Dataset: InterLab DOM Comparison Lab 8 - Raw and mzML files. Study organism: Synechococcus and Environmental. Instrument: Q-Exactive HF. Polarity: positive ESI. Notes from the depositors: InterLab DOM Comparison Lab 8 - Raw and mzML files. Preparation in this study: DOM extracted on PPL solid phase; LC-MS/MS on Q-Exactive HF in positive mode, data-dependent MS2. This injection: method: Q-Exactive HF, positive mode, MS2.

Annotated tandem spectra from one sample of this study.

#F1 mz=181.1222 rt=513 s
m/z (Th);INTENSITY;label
181.122;1000;C11H17O2+ precursor
111.081;505;C7H11O+
121.101;426;C9H13+
163.148;396;
139.988;354;
116.972;344;
163.112;322;C11H15O+
135.117;305;C10H15+
93.070;302;C7H9+
83.050;285;C5H7O+
81.070;278;C6H9+
107.086;271;C8H11+
83.086;239;C6H11+
67.055;185;C5H7+
153.127;156;C10H17O+
95.086;155;C7H11+
97.065;144;C6H9O+
145.101;131;C11H13+
Ion formula C11H17O2+; adduct and structure open.

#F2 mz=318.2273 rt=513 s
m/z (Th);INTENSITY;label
237.185;1000;C15H25O2+
205.159;777;C14H21O+
187.148;747;C14H19+
223.169;402;C14H23O2+
216.254;386;
95.086;229;C7H11+
283.191;223;C16H27O4+
121.101;214;C9H13+
81.071;200;C6H9+
109.102;181;C8H13+
189.164;175;C14H21+
269.175;171;C15H25O4+
251.164;159;C15H23O3+
207.174;142;C14H23O+
269.138;120;
107.086;102;C8H11+
233.154;98;C15H21O2+
301.201;96;C16H29O5+
Likely formula C16H28O5 ([M+NH4]+, ion C16H32NO5+).

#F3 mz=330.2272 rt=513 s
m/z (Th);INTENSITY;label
281.175;1000;C16H25O4+
263.164;863;C16H23O3+
235.169;339;C15H23O2+
245.154;212;C16H21O2+
137.060;199;C8H9O2+
215.870;198;
313.201;129;C17H29O5+
299.185;118;C16H27O5+
217.159;105;C15H21O+
248.136;80;
215.883;73;
226.180;67;C13H24NO2+
330.229;62;C17H32NO5+ precursor
249.185;56;C16H25O2+
295.190;55;C17H27O4+
227.143;49;C16H19O+
95.086;47;C7H11+
125.060;47;C7H9O2+
Ion formula C17H32NO5+; adduct and structure open.

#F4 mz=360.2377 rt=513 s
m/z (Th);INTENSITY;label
233.154;1000;C15H21O2+
279.159;435;C16H23O4+
215.143;375;C15H19O+
311.185;375;C17H27O5+
247.169;307;C16H23O2+
173.132;252;C13H17+
293.174;219;C17H25O4+
261.148;198;C16H21O3+
93.070;151;C7H9+
111.044;120;C6H7O2+
243.138;112;C16H19O2+
197.133;112;C15H17+
153.091;106;C9H13O2+
187.148;95;C14H19+
265.180;92;C16H25O3+
220.929;84;
135.117;78;C10H15+
95.086;76;C7H11+
Ion formula C18H34NO6+; adduct and structure open.

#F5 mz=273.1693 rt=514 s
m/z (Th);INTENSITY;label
227.128;1000;C12H19O4+
191.107;538;C12H15O2+
181.122;463;C11H17O2+
163.112;339;C11H15O+
209.117;263;C12H17O3+
111.044;236;C6H7O2+
241.143;222;C13H21O4+
153.127;212;C10H17O+
223.169;170;
121.101;134;C9H13+
109.102;134;C8H13+
147.117;124;C11H15+
213.127;120;
145.101;110;C11H13+
187.148;110;
255.138;98;
173.096;96;C12H13O+
135.117;95;C10H15+
Likely formula C14H24O5 ([M+H]+, ion C14H25O5+).

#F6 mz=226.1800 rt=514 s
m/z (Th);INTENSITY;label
226.180;1000;C13H24NO2+ precursor
180.175;432;C12H22N+
163.148;207;C12H19+
83.086;122;C6H11+
81.070;122;C6H9+
198.185;95;C12H24NO+
216.048;91;
95.086;91;C7H11+
107.086;86;C8H11+
97.102;84;C7H13+
181.159;82;C12H21O+
208.169;72;C13H22NO+
121.101;64;C9H13+
173.133;53;C13H17+
124.112;48;C8H14N+
69.071;47;C5H9+
93.070;43;C7H9+
67.055;41;C5H7+
Ion formula C13H24NO2+; adduct and structure open.

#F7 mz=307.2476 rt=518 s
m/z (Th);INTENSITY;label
59.050;1000;C3H7O+
115.112;177;C7H15O+
173.154;158;C10H21O2+
57.071;120;C4H9+
117.091;79;C6H13O2+
216.274;67;
247.133;40;
307.246;35;C16H35O5+ precursor
289.180;34;
275.128;33;
289.143;25;
179.107;23;
100.076;22;
229.122;21;
57.034;21;
215.107;20;
Likely formula C16H34O5 ([M+H]+, ion C16H35O5+). Class: Organooxygen compounds.
Chance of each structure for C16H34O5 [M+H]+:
  3-[3-[3-(3-butoxypropoxy)propoxy]propoxy]propan-1-ol, CCCCOCCCOCCCOCCCOCCCO (0.23)
  CCCCOCC(C)OCC(C)OCC(C)OCC(C)O (0.13)
  other (0.64)

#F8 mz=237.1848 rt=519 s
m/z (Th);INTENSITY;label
237.185;1000;C15H25O2+ precursor
177.127;374;C12H17O+
219.174;368;C15H23O+
205.122;367;
179.143;282;C12H19O+
109.101;241;C8H13+
177.164;236;C13H21+
137.096;220;C9H13O+
121.101;216;C9H13+
159.117;205;C12H15+
161.132;188;C12H17+
95.086;179;C7H11+
151.112;177;C10H15O+
135.117;158;C10H15+
107.086;157;C8H11+
175.148;113;C13H19+
201.164;107;C15H21+
111.081;102;C7H11O+
Ion formula C15H25O2+; adduct and structure open.

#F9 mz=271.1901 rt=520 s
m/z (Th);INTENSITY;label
239.164;1000;C14H23O3+
211.169;557;C13H23O2+
215.871;217;
72.045;165;
207.138;152;C13H19O2+
175.148;131;C13H19+
121.101;125;C9H13+
211.112;102;
135.117;93;C10H15+
221.154;78;C14H21O2+
95.086;76;C7H11+
81.070;75;C6H9+
119.086;74;C9H11+
161.132;70;C12H17+
57.034;68;C3H5O+
235.169;68;C15H23O2+
133.101;62;C10H13+
171.117;60;C13H15+
Likely formula C15H26O4 ([M+H]+, ion C15H27O4+).

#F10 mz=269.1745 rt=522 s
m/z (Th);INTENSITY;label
255.159;1000;C14H23O4+
181.159;627;C12H21O+
237.148;575;C14H21O3+
216.068;530;
195.102;408;C11H15O3+
111.044;396;C6H7O2+
228.269;316;
209.153;296;C13H21O2+
269.174;254;C15H25O4+ precursor
219.138;244;C14H19O2+
237.112;237;
121.101;227;C9H13+
107.086;225;C8H11+
95.086;222;C7H11+
191.143;211;C13H19O+
163.148;193;C12H19+
109.102;191;C8H13+
149.096;187;C10H13O+
Ion formula C15H25O4+; adduct and structure open.

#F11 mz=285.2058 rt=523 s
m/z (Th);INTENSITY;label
189.164;1000;C14H21+
111.081;441;C7H11O+
95.086;368;C7H11+
109.102;351;C8H13+
221.153;255;C14H21O2+
81.070;196;C6H9+
107.086;193;C8H11+
225.127;192;
175.112;181;
147.117;173;C11H15+
207.174;166;C14H23O+
133.101;156;C10H13+
253.180;141;C15H25O3+
221.117;132;
203.143;131;C14H19O+
235.169;130;C15H23O2+
193.122;127;
119.086;125;C9H11+
Ion formula C16H29O4+; adduct and structure open.

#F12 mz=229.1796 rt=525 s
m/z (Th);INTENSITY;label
229.180;1000;C13H25O3+ precursor
95.086;607;C7H11+
109.101;467;C8H13+
83.086;363;C6H11+
81.070;259;C6H9+
175.148;256;C13H19+
165.164;253;C12H21+
188.062;202;
217.192;182;
147.117;178;C11H15+
165.046;139;
57.071;133;C4H9+
123.117;131;C9H15+
133.101;128;C10H13+
119.086;121;C9H11+
135.117;119;C10H15+
69.071;115;C5H9+
201.127;112;
Likely formula C13H24O3 ([M+H]+, ion C13H25O3+).
Chance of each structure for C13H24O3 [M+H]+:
  12-keto tridecanoic acid, CC(=O)CCCCCCCCCCC(=O)O (0.15)
  other (0.85)
